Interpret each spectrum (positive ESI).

{"title": "F1", "selected_ion_mz": 369.3523, "precursor_charge": "1+", "ce": 27.5, "peak_mz": [81.070,83.086,91.951,95.086,109.101,123.117,135.117,147.118,149.132,161.133,189.165,215.180,243.211,369.352], "relInt": [19,13,14,16,19,8,16,30,11,24,8,9,13,100], "ion": ["C6H9+","C6H11+","","C7H11+","C8H13+","C9H15+","C10H15+","C11H15+","C11H17+","C12H17+","C14H21+ loss of C13H24","C16H23+ loss of C11H22","C18H27+ loss of C9H18","precursor"]}
ID: The ion is C27H45+. Likely class: Steroids and steroid derivatives. Retention time: 25.3 min.

{"title": "F2", "selected_ion_mz": 902.8205, "precursor_charge": "1+", "ce": 27.5, "peak_mz": [81.070,90.901,91.948,91.954,97.001,106.145,111.117,292.891,437.084,603.538,698.823], "relInt": [25,18,33,61,16,21,18,21,18,100,18], "ion": ["C6H9+","","","","","","C8H15+","","","C39H71O4+",""]}
ID: [M+NH4]+ of TG 54:3, C57H104O6 (rule-based lipid annotation). Sum composition; the individual chains are not resolved. Retention time: 24.1 min.

{"title": "F3", "selected_ion_mz": 876.8039, "precursor_charge": "1+", "ce": 27.5, "peak_mz": [69.070,91.950,91.956,95.086,119.953,125.950,247.244,265.253,577.516,603.536,757.197,854.560], "relInt": [25,95,33,35,27,26,40,29,100,55,32,34], "ion": ["C5H9+","","","C7H11+","","","C18H31+","C18H33O+","C37H69O4+","C39H71O4+","",""]}
ID: [M+NH4]+ of TG 52:2, C55H102O6 (rule-based lipid annotation). Retention time: 24.8 min.

{"title": "F4", "selected_ion_mz": 369.3520, "precursor_charge": "1+", "ce": 27.5, "peak_mz": [81.070,95.086,109.102,121.102,135.117,147.117,149.133,161.133,175.149,201.164,215.181,219.212,259.243,369.353], "relInt": [14,17,15,9,19,24,12,26,12,8,10,7,11,100], "ion": ["C6H9+","C7H11+","C8H13+","C9H13+","C10H15+","C11H15+","C11H17+","C12H17+","C13H19+ loss of C14H26","C15H21+ loss of C12H24","C16H23+ loss of C11H22","C16H27+ loss of C11H18","C19H31+ loss of C8H14","precursor"]}
ID: The ion is C27H45+. Likely class: Steroids and steroid derivatives. Retention time: 24.6 min.

{"title": "F5", "selected_ion_mz": 369.3530, "precursor_charge": "1+", "ce": 27.5, "peak_mz": [81.070,83.086,95.086,109.102,121.102,123.117,135.117,147.117,149.133,161.133,175.149,215.180,243.211,369.353], "relInt": [12,8,14,16,10,10,16,28,10,23,12,10,9,100], "ion": ["C6H9+","C6H11+","C7H11+","C8H13+","C9H13+","C9H15+","C10H15+","C11H15+","C11H17+","C12H17+","C13H19+ loss of C14H26","C16H23+ loss of C11H22","C18H27+ loss of C9H18","precursor"]}
ID: The ion is C27H45+. Likely class: Steroids and steroid derivatives. Retention time: 23.8 min.

{"title": "F6", "selected_ion_mz": 369.3524, "precursor_charge": "1+", "ce": 27.5, "peak_mz": [81.070,91.951,95.086,109.102,121.102,135.117,147.117,149.133,161.133,175.149,189.165,215.181,324.329,369.352], "relInt": [10,18,28,18,14,20,39,12,27,14,9,15,9,100], "ion": ["C6H9+","","C7H11+","C8H13+","C9H13+","C10H15+","C11H15+","C11H17+","C12H17+","C13H19+ loss of C14H26","C14H21+ loss of C13H24","C16H23+ loss of C11H22","","precursor"]}
ID: The ion is C27H45+. Likely class: Steroids and steroid derivatives. Retention time: 25.7 min.

{"title": "F7", "selected_ion_mz": 876.8046, "precursor_charge": "1+", "ce": 27.5, "peak_mz": [81.070,91.948,91.953,95.086,97.102,121.101,221.106,246.768,454.823,577.521,603.531,629.004,731.565,863.129], "relInt": [22,16,33,39,16,20,16,15,17,100,53,15,18,18], "ion": ["C6H9+","","","C7H11+","C7H13+","C9H13+","","","","C37H69O4+","C39H71O4+","","",""]}
ID: Level 3: TG 52:2 | C55H102O6 | [M+NH4]+. Only the total of carbons and double bonds is known. Retention time: 24.4 min.

{"title": "F8", "selected_ion_mz": 876.8056, "precursor_charge": "1+", "ce": 27.5, "peak_mz": [67.055,69.070,71.086,81.070,83.086,91.950,95.086,97.101,109.102,121.102,135.117,265.254,577.521,603.536], "relInt": [12,13,15,24,22,16,30,20,17,13,16,24,100,47], "ion": ["C5H7+","C5H9+","C5H11+","C6H9+","C6H11+","","C7H11+","C7H13+","C8H13+","C9H13+","C10H15+","C18H33O+","C37H69O4+","C39H71O4+"]}
ID: Level 3: TG 52:2 | C55H102O6 | [M+NH4]+. Only the total of carbons and double bonds is known. Retention time: 23.7 min.

{"title": "F9", "selected_ion_mz": 760.5876, "precursor_charge": "1+", "ce": 27.5, "peak_mz": [91.950,184.074,184.775,216.922,495.397,582.051,752.997], "relInt": [39,100,11,14,11,12,12], "ion": ["","C5H15NO4P+","","","C30H56O3P+","",""]}
ID: Fragments are those of a phosphatidylcholine. Mass fits PC 34:1, C42H82NO8P, as [M+H]+. Retention time: 23.5 min.

{"title": "F10", "selected_ion_mz": 369.3522, "precursor_charge": "1+", "ce": 27.5, "peak_mz": [81.070,95.086,109.102,121.102,123.118,135.118,147.117,149.134,161.133,175.150,189.164,215.181,243.213,369.352], "relInt": [9,14,12,9,8,13,27,8,17,10,8,10,8,100], "ion": ["C6H9+","C7H11+","C8H13+","C9H13+","C9H15+","C10H15+","C11H15+","C11H17+","C12H17+","C13H19+ loss of C14H26","C14H21+ loss of C13H24","C16H23+ loss of C11H22","C18H27+ loss of C9H18","precursor"]}
ID: The ion is C27H45+. Retention time: 24.9 min.

{"title": "F11", "selected_ion_mz": 369.3528, "precursor_charge": "1+", "ce": 27.5, "peak_mz": [81.070,95.086,109.102,135.117,147.118,149.133,161.133,175.149,189.164,203.180,215.180,243.212,259.242,369.352], "relInt": [11,17,17,18,29,9,27,11,9,8,11,10,7,100], "ion": ["C6H9+","C7H11+","C8H13+","C10H15+","C11H15+","C11H17+","C12H17+","C13H19+ loss of C14H26","C14H21+ loss of C13H24","C15H23+ loss of C12H22","C16H23+ loss of C11H22","C18H27+ loss of C9H18","C19H31+ loss of C8H14","precursor"]}
ID: The ion is C27H45+. Likely class: Steroids and steroid derivatives. Retention time: 24.2 min.

{"title": "F12", "selected_ion_mz": 876.8052, "precursor_charge": "1+", "ce": 27.5, "peak_mz": [67.055,69.070,81.070,83.086,91.950,95.086,97.101,109.102,239.238,265.254,285.931,577.521,603.541,836.571], "relInt": [11,13,27,24,15,19,17,20,12,17,11,100,55,13], "ion": ["C5H7+","C5H9+","C6H9+","C6H11+","","C7H11+","C7H13+","C8H13+","C16H31O+","C18H33O+","","C37H69O4+","C39H71O4+",""]}
ID: [M+NH4]+ of TG 52:2, C55H102O6 (rule-based lipid annotation). Only the total of carbons and double bonds is known. Retention time: 24.1 min.

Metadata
Source: Mus musculus
MS platform: Thermo Q Exactive Orbitrap
Sample: treatment: vehicle; medium: linoleic acid-enriched diet; material: blood plasma; chromatography: Reversed phase; Thermo Acclaim C30 (150 x 2.1mm,3um); diet: LA; sample source: Plasma
Study: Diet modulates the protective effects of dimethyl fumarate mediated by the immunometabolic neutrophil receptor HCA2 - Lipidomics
